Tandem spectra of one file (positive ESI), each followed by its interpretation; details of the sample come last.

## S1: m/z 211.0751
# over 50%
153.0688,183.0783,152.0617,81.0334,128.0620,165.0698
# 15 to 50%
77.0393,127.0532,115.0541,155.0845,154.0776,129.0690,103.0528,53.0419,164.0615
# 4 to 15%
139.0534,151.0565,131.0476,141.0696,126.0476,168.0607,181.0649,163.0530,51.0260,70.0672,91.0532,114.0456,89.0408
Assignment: The ion is C14H11O2+. Observed at 17.2 min.

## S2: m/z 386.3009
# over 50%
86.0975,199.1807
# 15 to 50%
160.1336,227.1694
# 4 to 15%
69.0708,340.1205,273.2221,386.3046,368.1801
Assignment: Ion C20H40N3O4+, likely [M+H]+ of C20H39N3O4; structure open. Likely class: Polypeptides. Observed at 18.8 min.

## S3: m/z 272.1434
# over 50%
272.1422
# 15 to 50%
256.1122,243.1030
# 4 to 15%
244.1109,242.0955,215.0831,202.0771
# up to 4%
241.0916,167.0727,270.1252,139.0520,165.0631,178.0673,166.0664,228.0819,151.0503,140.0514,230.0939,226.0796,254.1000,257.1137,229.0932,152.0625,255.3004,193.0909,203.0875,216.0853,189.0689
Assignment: Ion C20H18N+, likely [M+H]+ of C20H17N; structure open. Likely class: Indoles and derivatives. Observed at 17.5 min.

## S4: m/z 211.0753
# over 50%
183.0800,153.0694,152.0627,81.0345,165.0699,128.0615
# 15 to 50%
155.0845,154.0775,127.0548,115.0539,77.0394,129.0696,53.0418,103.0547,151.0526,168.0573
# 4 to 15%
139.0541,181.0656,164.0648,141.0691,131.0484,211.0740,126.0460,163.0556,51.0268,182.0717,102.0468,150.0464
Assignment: The ion is C14H11O2+. Observed at 17.1 min.

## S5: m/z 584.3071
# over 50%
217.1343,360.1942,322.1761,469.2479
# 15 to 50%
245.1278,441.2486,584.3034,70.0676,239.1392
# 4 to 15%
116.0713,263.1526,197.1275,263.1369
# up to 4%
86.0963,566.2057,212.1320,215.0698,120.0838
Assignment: Ion C30H42N5O7+, likely [M+H]+ of C30H41N5O7; structure open. Likely class: Polypeptides. Observed at 17.2 min.

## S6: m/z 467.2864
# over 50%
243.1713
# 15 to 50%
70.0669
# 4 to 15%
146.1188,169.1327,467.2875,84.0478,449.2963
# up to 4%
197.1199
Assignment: Ion C23H39N4O6+, likely [M+H]+ of C23H38N4O6; structure open. Likely class: Polypeptides. Observed at 17.9 min.

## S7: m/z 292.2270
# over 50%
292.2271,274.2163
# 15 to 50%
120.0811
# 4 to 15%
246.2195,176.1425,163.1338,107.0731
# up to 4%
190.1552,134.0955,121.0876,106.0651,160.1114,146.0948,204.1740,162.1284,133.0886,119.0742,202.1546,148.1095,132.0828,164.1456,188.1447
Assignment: Ion C18H30NO2+, likely [M+H]+ of C18H29NO2; structure open. Observed at 17.7 min.

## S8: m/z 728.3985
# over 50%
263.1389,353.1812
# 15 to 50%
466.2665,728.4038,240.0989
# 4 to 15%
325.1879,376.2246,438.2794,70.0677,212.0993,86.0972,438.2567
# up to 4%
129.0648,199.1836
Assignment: Ion C36H54N7O9+, likely [M+H]+ of C36H53N7O9; structure open. Observed at 18.3 min.
Possible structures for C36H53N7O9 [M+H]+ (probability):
- CCC(C)C(NC(=O)C(CCC(N)=O)NC(=O)C1CCC(=O)N1)C(=O)NC(C(=O)N1CCCC1C(=O)NC(Cc1ccccc1)C(=O)O)C(C)CC (in silico) 0.10
- other 0.90

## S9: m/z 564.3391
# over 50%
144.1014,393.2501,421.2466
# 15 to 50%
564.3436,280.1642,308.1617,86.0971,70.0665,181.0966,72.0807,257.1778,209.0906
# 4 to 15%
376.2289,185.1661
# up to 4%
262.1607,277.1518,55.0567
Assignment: Ion C28H46N5O7+, likely [M+H]+ of C28H45N5O7; structure open. Likely class: Polypeptides. Observed at 17.9 min.

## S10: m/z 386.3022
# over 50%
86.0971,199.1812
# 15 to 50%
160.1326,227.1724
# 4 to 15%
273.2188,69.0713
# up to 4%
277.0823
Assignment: Ion C20H40N3O4+, likely [M+H]+ of C20H39N3O4; structure open. Observed at 18.8 min.

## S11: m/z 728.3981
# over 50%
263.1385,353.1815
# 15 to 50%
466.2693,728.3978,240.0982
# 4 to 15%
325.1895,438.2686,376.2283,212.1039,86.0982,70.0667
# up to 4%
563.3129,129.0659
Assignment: Ion C36H54N7O9+, likely [M+H]+ of C36H53N7O9; structure open. Observed at 18.3 min.
Possible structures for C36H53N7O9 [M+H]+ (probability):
- CCC(C)C(NC(=O)C(CCC(N)=O)NC(=O)C1CCC(=O)N1)C(=O)NC(C(=O)N1CCCC1C(=O)NC(Cc1ccccc1)C(=O)O)C(C)CC (in silico) 0.10
- other 0.90

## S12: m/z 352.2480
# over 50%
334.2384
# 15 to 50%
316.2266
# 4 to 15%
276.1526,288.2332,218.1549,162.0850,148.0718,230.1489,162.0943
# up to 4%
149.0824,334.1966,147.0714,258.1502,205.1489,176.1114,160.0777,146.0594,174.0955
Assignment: The ion is C20H34NO4+. Observed at 18.3 min.

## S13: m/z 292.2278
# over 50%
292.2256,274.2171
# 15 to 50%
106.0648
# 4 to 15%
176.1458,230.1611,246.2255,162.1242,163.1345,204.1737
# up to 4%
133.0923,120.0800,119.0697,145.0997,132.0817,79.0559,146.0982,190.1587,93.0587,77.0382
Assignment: Ion C18H30NO2+, likely [M+H]+ of C18H29NO2; structure open. Observed at 18.8 min.

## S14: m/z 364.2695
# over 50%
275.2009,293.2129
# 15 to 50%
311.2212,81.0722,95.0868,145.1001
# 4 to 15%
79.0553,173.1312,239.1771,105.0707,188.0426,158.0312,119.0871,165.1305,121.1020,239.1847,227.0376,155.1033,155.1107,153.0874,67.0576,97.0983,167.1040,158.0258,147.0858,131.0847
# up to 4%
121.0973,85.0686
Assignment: Ion C18H38NO6+, likely [M+NH4]+ of C18H34O6; structure open. Likely class: Fatty Acyls. Observed at 18.9 min.
Possible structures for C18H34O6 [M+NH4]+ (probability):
- Phloionic acid, O=C(O)CCCCCCCC(O)C(O)CCCCCCCC(=O)O 0.30
- other 0.70

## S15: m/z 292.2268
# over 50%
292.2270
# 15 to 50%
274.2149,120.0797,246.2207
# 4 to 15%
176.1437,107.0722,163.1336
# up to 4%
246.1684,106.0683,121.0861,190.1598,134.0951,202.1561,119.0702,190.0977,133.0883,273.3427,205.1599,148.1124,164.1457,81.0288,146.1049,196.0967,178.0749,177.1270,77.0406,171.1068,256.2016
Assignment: Ion C18H30NO2+, likely [M+H]+ of C18H29NO2; structure open. Observed at 17.7 min.

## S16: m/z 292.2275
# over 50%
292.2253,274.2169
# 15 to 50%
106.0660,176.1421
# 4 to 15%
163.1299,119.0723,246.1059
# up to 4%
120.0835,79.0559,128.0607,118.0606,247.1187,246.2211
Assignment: Ion C18H30NO2+, likely [M+H]+ of C18H29NO2; structure open. Observed at 18.9 min.

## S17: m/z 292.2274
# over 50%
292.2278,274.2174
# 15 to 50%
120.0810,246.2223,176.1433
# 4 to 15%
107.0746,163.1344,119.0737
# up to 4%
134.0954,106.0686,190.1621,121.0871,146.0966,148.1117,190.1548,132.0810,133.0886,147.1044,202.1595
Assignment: Ion C18H30NO2+, likely [M+H]+ of C18H29NO2; structure open. Observed at 17.7 min.

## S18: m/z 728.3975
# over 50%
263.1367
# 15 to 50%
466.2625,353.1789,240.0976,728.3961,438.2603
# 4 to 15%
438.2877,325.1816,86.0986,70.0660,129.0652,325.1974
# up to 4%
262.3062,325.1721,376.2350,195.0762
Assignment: Ion C36H54N7O9+, likely [M+H]+ of C36H53N7O9; structure open. Observed at 18.4 min.
Possible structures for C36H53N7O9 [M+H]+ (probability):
- CCC(C)C(NC(=O)C(CCC(N)=O)NC(=O)C1CCC(=O)N1)C(=O)NC(C(=O)N1CCCC1C(=O)NC(Cc1ccccc1)C(=O)O)C(C)CC (in silico) 0.10
- other 0.90

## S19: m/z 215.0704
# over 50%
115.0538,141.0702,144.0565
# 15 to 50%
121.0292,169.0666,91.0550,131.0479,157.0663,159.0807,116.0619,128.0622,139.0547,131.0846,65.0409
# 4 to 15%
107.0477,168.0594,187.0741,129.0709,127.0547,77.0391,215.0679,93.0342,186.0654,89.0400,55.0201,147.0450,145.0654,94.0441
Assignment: The ion is C13H11O3+. Observed at 17.6 min.

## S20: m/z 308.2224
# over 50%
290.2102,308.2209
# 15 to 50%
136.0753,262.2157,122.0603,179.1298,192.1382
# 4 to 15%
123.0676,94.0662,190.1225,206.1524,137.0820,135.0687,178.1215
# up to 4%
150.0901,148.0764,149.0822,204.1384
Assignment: Ion C18H30NO3+, likely [M+H]+ of C18H29NO3; structure open. Likely class: Pyridines and derivatives. Observed at 17.5 min.

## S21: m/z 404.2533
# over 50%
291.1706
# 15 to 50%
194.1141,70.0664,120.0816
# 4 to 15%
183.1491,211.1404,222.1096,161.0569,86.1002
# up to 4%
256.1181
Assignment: Ion C22H34N3O4+, likely [M+H]+ of C22H33N3O4; structure open. Observed at 17.5 min.
Possible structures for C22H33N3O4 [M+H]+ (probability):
- CCOC(=O)C(Cc1ccccc1)NC(=O)C1CCCN1C(=O)C(N)CC(C)C (in silico) 0.11
- CCOC(=O)C(Cc1ccccc1)NC(=O)C1CCCN1C(=O)C(N)C(C)CC (in silico) 0.03
- other 0.86

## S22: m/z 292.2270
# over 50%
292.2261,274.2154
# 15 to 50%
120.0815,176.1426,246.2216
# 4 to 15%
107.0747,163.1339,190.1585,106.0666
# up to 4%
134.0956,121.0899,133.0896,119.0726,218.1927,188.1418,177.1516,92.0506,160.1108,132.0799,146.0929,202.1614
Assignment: Ion C18H30NO2+, likely [M+H]+ of C18H29NO2; structure open. Observed at 17.7 min.

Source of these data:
Source given for the study: vinegar
Acquired on: Agilent 5977B,  TripleTOF5600
This injection: material: commercial vinegar
Title: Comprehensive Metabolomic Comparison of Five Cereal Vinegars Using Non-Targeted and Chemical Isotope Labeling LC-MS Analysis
